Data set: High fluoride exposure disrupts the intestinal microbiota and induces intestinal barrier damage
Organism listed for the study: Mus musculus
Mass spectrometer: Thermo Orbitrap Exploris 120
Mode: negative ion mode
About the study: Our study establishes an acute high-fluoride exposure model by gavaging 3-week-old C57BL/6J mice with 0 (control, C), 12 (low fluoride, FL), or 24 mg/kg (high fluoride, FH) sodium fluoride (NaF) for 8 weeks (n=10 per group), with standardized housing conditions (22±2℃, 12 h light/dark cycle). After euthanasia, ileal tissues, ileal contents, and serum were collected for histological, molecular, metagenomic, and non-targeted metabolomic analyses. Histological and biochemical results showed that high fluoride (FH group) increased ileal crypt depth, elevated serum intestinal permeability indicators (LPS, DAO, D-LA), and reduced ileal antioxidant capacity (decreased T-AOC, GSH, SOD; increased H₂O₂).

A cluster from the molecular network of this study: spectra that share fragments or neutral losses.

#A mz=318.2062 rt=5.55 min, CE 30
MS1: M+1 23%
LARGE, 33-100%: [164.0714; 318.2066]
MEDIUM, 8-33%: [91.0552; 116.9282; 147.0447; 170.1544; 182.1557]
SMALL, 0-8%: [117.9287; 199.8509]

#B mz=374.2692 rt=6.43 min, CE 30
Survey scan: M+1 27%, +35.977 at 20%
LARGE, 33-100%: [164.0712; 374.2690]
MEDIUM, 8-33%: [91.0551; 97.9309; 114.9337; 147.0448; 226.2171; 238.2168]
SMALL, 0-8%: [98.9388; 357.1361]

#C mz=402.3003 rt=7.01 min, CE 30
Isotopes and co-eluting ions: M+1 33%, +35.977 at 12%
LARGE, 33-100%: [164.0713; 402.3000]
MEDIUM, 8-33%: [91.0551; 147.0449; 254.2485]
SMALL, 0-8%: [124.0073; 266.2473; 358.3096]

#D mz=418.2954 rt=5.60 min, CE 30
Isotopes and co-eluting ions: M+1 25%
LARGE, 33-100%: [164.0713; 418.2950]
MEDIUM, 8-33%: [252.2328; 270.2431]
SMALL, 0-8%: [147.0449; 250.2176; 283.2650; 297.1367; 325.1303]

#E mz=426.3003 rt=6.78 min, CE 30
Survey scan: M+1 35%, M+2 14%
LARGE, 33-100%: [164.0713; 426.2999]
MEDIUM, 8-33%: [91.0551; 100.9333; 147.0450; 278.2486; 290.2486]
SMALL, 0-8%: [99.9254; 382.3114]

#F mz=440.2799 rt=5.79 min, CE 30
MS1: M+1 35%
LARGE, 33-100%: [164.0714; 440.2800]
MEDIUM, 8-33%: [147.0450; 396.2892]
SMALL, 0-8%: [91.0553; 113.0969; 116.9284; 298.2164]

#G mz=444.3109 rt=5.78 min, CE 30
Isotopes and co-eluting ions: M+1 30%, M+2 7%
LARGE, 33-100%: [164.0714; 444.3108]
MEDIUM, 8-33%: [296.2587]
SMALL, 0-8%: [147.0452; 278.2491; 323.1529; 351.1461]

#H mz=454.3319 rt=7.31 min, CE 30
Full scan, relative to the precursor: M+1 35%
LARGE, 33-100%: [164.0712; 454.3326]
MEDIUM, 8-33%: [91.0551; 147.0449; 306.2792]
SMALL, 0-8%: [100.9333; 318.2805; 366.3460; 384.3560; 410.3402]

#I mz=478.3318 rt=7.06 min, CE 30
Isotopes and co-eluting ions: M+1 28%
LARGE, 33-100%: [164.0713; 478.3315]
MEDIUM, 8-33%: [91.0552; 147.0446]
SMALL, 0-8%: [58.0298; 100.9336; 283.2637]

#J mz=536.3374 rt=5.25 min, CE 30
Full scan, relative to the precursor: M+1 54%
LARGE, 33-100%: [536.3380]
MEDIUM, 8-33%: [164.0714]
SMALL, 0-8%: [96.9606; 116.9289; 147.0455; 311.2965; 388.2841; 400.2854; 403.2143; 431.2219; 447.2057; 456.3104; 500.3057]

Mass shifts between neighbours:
E = C +C2 (24.0000)
C = B +C2H4 (28.0312)
H = C +C4H4 (52.0315)
C = A +C6H12 (84.0941)
G = C +C2H2O (42.0105)
D = C +O (15.9951)
J = C +C8H6O2 (134.0371)
I = E +C4H4 (52.0314)
F = E +O -H2 (13.9796)

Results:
C: Phe-C16:0, CCCCCCCCCCCCCCCC(=O)NC(Cc1ccccc1)C(=O)O or a close isomer (C25H41NO3, [M-H]-). Likely class: Carboxylic acids and derivatives.
E: Composition C27H40NO3-; not identified further. Likely class: Carboxylic acids and derivatives.
B: N-Tetradecanoylphenylalanine, CCCCCCCCCCCCCC(=O)NC(Cc1ccccc1)C(=O)O or a close isomer (C23H37NO3, [M-H]-). Likely class: Carboxylic acids and derivatives.
H: C29H44NO3-; most likely C29H45NO3 as [M-H]-. No structure assigned.
A: Phe-C10:0, CCCCCCCCCC(=O)NC(Cc1ccccc1)C(=O)O or a close isomer (C19H29NO3, [M-H]-). Likely class: Carboxylic acids and derivatives.
G: C27H42NO4-; most likely C27H43NO4 as [M-H]-. No structure assigned. Likely class: Carboxylic acids and derivatives.
D: C25H40NO4-; most likely C25H41NO4 as [M-H]-. No structure assigned. Likely class: Carboxylic acids and derivatives.
J: Peaks explained: 456.3104 C28H42NO4-, 388.2841 C24H38NO3-, 164.0714 C9H10NO2-. C33H46NO5-; most likely C33H47NO5 as [M-H]-. No structure assigned. Likely class: Steroids and steroid derivatives. Estimated probability 0.94.
I: Composition C31H44NO3-; not identified further. Likely class: Carboxylic acids and derivatives. Estimated probability 0.98.
F: C27H38NO4-; most likely C27H39NO4 as [M-H]-. No structure assigned. Likely class: Carboxylic acids and derivatives.
